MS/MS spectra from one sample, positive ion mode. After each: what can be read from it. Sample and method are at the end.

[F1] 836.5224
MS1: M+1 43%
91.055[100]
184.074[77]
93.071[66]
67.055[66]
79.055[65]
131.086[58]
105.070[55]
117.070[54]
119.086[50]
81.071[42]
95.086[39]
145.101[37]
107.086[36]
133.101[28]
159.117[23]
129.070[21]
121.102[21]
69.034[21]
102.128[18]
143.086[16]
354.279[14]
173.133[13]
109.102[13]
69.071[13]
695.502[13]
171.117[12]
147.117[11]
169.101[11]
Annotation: The ion is C49H75NO8P+. Class: Glycerophospholipids. It comes off at 951 s. CE 30.
Fragment ions: 184.074 C5H15NO4P+ | 173.133 C13H17+ | 171.117 C13H15+ | 169.101 C13H13+ | 159.117 C12H15+ | 147.117 C11H15+ | 145.101 C11H13+ | 143.086 C11H11+ | 133.101 C10H13+ | 131.086 C10H11+ | 129.070 C10H9+ | 121.102 C9H13+ | 119.086 C9H11+ | 117.070 C9H9+ | 109.102 C8H13+ | 107.086 C8H11+ | 105.070 C8H9+ | 102.128 C6H16N+ | 95.086 C7H11+ | 93.071 C7H9+ | 91.055 C7H7+ | 81.071 C6H9+ | 79.055 C6H7+ | 69.071 C5H9+ | 69.034 C4H5O+ | 67.055 C5H7+

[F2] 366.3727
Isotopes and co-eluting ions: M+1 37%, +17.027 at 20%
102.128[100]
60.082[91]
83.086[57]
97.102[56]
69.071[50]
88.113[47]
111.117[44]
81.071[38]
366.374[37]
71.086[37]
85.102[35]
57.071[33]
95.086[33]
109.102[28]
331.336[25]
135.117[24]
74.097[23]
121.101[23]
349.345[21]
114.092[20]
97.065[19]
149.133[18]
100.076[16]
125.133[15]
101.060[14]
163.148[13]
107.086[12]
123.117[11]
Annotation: Best ion formula, uncertain: C24H48NO+. It comes off at 959 s. CE 30.
Fragment ions: 366.374 C24H48NO+ precursor | 349.345 C24H45O+ | 331.336 C24H43+ | 163.148 C12H19+ | 149.133 C11H17+ | 135.117 C10H15+ | 125.133 C9H17+ | 123.117 C9H15+ | 121.101 C9H13+ | 111.117 C8H15+ | 109.102 C8H13+ | 107.086 C8H11+ | 97.102 C7H13+ | 97.065 C6H9O+ | 95.086 C7H11+ | 85.102 C6H13+ | 83.086 C6H11+ | 81.071 C6H9+ | 71.086 C5H11+ | 69.071 C5H9+ | 57.071 C4H9+

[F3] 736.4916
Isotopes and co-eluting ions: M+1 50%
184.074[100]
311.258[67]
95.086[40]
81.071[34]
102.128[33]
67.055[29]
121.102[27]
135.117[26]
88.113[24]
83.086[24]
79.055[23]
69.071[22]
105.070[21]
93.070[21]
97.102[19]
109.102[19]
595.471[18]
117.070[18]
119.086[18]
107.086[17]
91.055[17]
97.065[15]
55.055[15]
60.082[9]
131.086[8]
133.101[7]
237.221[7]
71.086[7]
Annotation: The ion is C41H71NO8P+. It comes off at 950 s. CE 30.
Fragment ions: 311.258 C19H35O3+ | 237.221 C16H29O+ | 184.074 C5H15NO4P+ | 135.117 C10H15+ | 133.101 C10H13+ | 131.086 C10H11+ | 121.102 C9H13+ | 119.086 C9H11+ | 117.070 C9H9+ | 109.102 C8H13+ | 107.086 C8H11+ | 105.070 C8H9+ | 102.128 C6H16N+ | 97.102 C7H13+ | 97.065 C6H9O+ | 95.086 C7H11+ | 93.070 C7H9+ | 91.055 C7H7+ | 88.113 C5H14N+ | 83.086 C6H11+ | 81.071 C6H9+ | 79.055 C6H7+ | 71.086 C5H11+ | 69.071 C5H9+ | 67.055 C5H7+ | 60.082 C3H10N+ | 55.055 C4H7+

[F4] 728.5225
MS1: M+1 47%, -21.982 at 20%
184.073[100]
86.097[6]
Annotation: Fragments are those of a phosphatidylcholine. Mass fits PC 32:3, C40H74NO8P, as [M+H]+. It comes off at 953 s. CE 30.
Fragment ions: 184.073 C5H15NO4P+ | 86.097 C5H12N+

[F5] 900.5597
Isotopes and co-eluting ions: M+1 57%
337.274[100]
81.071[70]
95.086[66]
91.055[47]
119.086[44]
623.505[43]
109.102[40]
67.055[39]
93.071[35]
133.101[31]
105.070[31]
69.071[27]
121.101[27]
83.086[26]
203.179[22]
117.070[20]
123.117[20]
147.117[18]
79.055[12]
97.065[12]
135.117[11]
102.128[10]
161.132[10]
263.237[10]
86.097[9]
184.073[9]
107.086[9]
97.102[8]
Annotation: The ion is C47H83NO13P+. Class: Glycerophospholipids. It comes off at 965 s. CE 30.
Fragment ions: 623.505 C41H67O4+ | 337.274 C21H37O3+ | 263.237 C18H31O+ | 203.179 C15H23+ | 184.073 C5H15NO4P+ | 161.132 C12H17+ | 147.117 C11H15+ | 135.117 C10H15+ | 133.101 C10H13+ | 123.117 C9H15+ | 121.101 C9H13+ | 119.086 C9H11+ | 117.070 C9H9+ | 109.102 C8H13+ | 107.086 C8H11+ | 105.070 C8H9+ | 97.102 C7H13+ | 97.065 C6H9O+ | 95.086 C7H11+ | 93.071 C7H9+ | 91.055 C7H7+ | 83.086 C6H11+ | 81.071 C6H9+ | 79.055 C6H7+ | 69.071 C5H9+ | 67.055 C5H7+

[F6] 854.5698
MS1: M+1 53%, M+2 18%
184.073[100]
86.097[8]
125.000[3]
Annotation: Level 3: PC 42:10 | C50H80NO8P | [M+H]+. Sum composition; the individual chains are not resolved. It comes off at 957 s. CE 30.
Fragment ions: 184.073 C5H15NO4P+ | 86.097 C5H12N+

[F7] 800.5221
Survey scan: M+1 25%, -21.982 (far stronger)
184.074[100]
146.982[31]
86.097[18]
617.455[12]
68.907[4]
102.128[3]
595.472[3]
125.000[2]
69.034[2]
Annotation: The ion is C44H76NNaO8P+. Class: Glycerophospholipids. It comes off at 957 s. CE 30.
Fragment ions: 146.982 C2H5NaO4P+ | 86.097 C5H12N+

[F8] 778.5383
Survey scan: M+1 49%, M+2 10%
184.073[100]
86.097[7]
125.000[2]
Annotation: Ion C44H77NO8P+, likely [M+H]+ of C44H76NO8P; structure open. Class: Glycerophospholipids. It comes off at 953 s. CE 30.
Fragment ions: 184.073 C5H15NO4P+ | 86.097 C5H12N+

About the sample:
Organism: Homo sapiens
Acquired on: Thermo Q Exactive Orbitrap
Sample: strain: MiaPaCa-2; extract: methanol/MTBE/water lipid extraction (upper MTBE phase); material: pancreatic cancer cells; chromatography: Reversed phase; Cadenza CD-C18 HPLC column (3.0 μm) 2.0 mm i.d. x 150 mm length (Imtakt, CD025)
Dataset: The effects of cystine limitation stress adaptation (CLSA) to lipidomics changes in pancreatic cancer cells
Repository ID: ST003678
